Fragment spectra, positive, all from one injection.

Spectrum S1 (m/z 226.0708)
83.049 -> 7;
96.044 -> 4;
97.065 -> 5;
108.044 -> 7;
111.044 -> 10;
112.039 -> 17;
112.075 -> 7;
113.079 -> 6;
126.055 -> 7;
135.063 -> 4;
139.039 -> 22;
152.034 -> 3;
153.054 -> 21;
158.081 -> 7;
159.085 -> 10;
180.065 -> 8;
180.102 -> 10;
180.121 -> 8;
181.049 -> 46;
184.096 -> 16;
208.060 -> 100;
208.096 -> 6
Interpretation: C10H12NO5+; most likely C10H11NO5 as [M+H]+. No structure assigned. Retention time: 1.7 min.
Peak formulas, by exact mass: 83.049 C5H7O+ (loss of C5H5NO4); 96.044 C5H6NO+ (loss of C5H6O4); 97.065 C6H9O+ (loss of C4H3NO4); 108.044 C6H6NO+ (loss of C4H6O4); 111.044 C6H7O2+ (loss of C4H5NO3); 112.039 C5H6NO2+ (loss of C5H6O3); 112.075 C6H10NO+ (loss of C4H2O4); 126.055 C6H8NO2+ (loss of C4H4O3); 139.039 C7H7O3+ (loss of C3H5NO2); 153.054 C8H9O3+ (loss of C2H3NO2); 180.065 C9H10NO3+ (loss of CH2O2); 181.049 C9H9O4+ (loss of CH3NO); 208.060 C10H10NO4+ (loss of H2O)
Structure candidates for C10H11NO5 [M+H]+, most likely first: 4-(3,4-dihydroxyanilino)-4-oxobutanoic acid, O=C(O)CCC(=O)Nc1ccc(O)c(O)c1 (in silico), p=10%; other, p=90%

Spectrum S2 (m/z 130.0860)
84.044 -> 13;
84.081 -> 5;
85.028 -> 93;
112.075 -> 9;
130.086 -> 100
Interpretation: C6H12NO2+; most likely C6H11NO2 as [M+H]+. No structure assigned. Retention time: 1.7 min.
Peak formulas, by exact mass: 84.044 C4H6NO+ (loss of C2H6O); 84.081 C5H10N+ (loss of CH2O2); 85.028 C4H5O2+ (loss of C2H7N); 112.075 C6H10NO+ (loss of H2O); 130.086 C6H12NO2+ (precursor)

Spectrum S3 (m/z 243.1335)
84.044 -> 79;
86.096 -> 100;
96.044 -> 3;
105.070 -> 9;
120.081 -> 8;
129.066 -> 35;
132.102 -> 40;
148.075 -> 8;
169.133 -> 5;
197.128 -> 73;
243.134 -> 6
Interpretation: Level 3: related to the [M+H]+ ion of Pyroglutamylvaline, CC(C)C(NC(=O)C1CCC(=O)N1)C(=O)O, with +CH2 (+14.0157 Da). Ion C11H19N2O4+, neutral C11H18N2O4. Suggests one more CH2 (methylated form or homolog). The link is tentative. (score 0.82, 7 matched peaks). Retention time: 1.7 min.
Peak formulas, by exact mass: 84.044 C4H6NO+ (loss of C7H13NO3); 86.096 C5H12N+ (loss of C6H7NO4); 129.066 C5H9N2O2+ (loss of C6H10O2); 132.102 C6H14NO2+ (loss of C5H5NO2); 169.133 C9H17N2O+ (loss of C2H2O3); 197.128 C10H17N2O2+ (loss of CH2O2); 243.134 C11H19N2O4+ (precursor)

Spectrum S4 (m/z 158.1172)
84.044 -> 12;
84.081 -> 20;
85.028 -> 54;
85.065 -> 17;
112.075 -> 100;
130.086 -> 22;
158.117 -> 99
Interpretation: C8H16NO2+; most likely C8H15NO2 as [M+H]+. No structure assigned. Retention time: 1.9 min.
Peak formulas, by exact mass: 84.044 C4H6NO+ (loss of C4H10O); 84.081 C5H10N+ (loss of C3H6O2); 85.028 C4H5O2+ (loss of C4H11N); 85.065 C5H9O+ (loss of C3H7NO); 112.075 C6H10NO+ (loss of C2H6O); 130.086 C6H12NO2+ (loss of C2H4); 158.117 C8H16NO2+ (precursor)

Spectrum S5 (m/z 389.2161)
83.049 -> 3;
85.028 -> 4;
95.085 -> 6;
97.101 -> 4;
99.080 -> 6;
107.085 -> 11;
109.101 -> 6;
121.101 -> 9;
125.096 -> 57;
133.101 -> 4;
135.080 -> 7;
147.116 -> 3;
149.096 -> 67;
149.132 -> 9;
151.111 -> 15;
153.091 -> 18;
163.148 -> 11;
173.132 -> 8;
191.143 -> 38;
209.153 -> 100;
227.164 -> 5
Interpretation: C19H33O8+; most likely C19H32O8 as [M+H]+. No structure assigned. Retention time: 1.9 min.
Peak formulas, by exact mass: 85.028 C4H5O2+; 95.085 C7H11+; 99.080 C6H11O+; 107.085 C8H11+; 109.101 C8H13+; 121.101 C9H13+; 125.096 C8H13O+; 133.101 C10H13+; 135.080 C9H11O+; 149.096 C10H13O+; 149.132 C11H17+; 151.111 C10H15O+; 153.091 C9H13O2+; 163.148 C12H19+; 173.132 C13H17+; 191.143 C13H19O+ (loss of C6H14O7); 209.153 C13H21O2+ (loss of C6H12O6); 227.164 C13H23O3+ (loss of C6H10O5)

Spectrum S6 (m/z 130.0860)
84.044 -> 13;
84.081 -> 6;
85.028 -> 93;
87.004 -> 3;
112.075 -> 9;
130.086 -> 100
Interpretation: The ion is C6H12NO2+. Retention time: 1.9 min.
Peak formulas, by exact mass: 84.044 C4H6NO+ (loss of C2H6O); 84.081 C5H10N+ (loss of CH2O2); 85.028 C4H5O2+ (loss of C2H7N); 112.075 C6H10NO+ (loss of H2O); 130.086 C6H12NO2+ (precursor)
Structure candidates for C6H11NO2 [M+H]+, most likely first: N-ethyl-4-hydroxybut-2-enamide, CCNC(=O)C=CCO, p=15%; other, p=85%

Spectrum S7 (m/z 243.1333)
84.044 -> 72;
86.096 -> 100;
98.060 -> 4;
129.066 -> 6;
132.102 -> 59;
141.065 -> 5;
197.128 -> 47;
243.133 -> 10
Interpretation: C11H19N2O4+; most likely C11H18N2O4 as [M+H]+. No structure assigned. Retention time: 1.8 min.
Peak formulas, by exact mass: 84.044 C4H6NO+ (loss of C7H13NO3); 86.096 C5H12N+ (loss of C6H7NO4); 129.066 C5H9N2O2+ (loss of C6H10O2); 132.102 C6H14NO2+ (loss of C5H5NO2); 141.065 C6H9N2O2+ (loss of C5H10O2); 197.128 C10H17N2O2+ (loss of CH2O2); 243.133 C11H19N2O4+ (precursor)
Structure candidates for C11H18N2O4 [M+H]+, most likely first: 3-(5-butan-2-yl-3,6-dioxopiperazin-2-yl)propanoic acid, CCC(C)C1NC(=O)C(CCC(=O)O)NC1=O, p=7%; PyroglutamylIsoleucine, CCC(C)C(NC(=O)C1CCC(=O)N1)C(=O)O, p=6%; Pyroglutamylleucine, CC(C)CC(NC(=O)C1CCC(=O)N1)C(=O)O, p=5%; other, p=82%

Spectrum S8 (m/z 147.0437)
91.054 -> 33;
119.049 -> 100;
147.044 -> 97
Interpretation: The ion is C9H7O2+. Retention time: 1.9 min.
Peak formulas, by exact mass: 91.054 C7H7+ (loss of C2O2); 119.049 C8H7O+ (loss of CO); 147.044 C9H7O2+ (precursor)

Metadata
MS platform: Q Exactive
Method: C18 reverse phase, ESI positive, Q Exactive
Material: tea stain extract
Extract: methanol-water (1:1)
Run type: standard
Study: phase2 1000 teeth
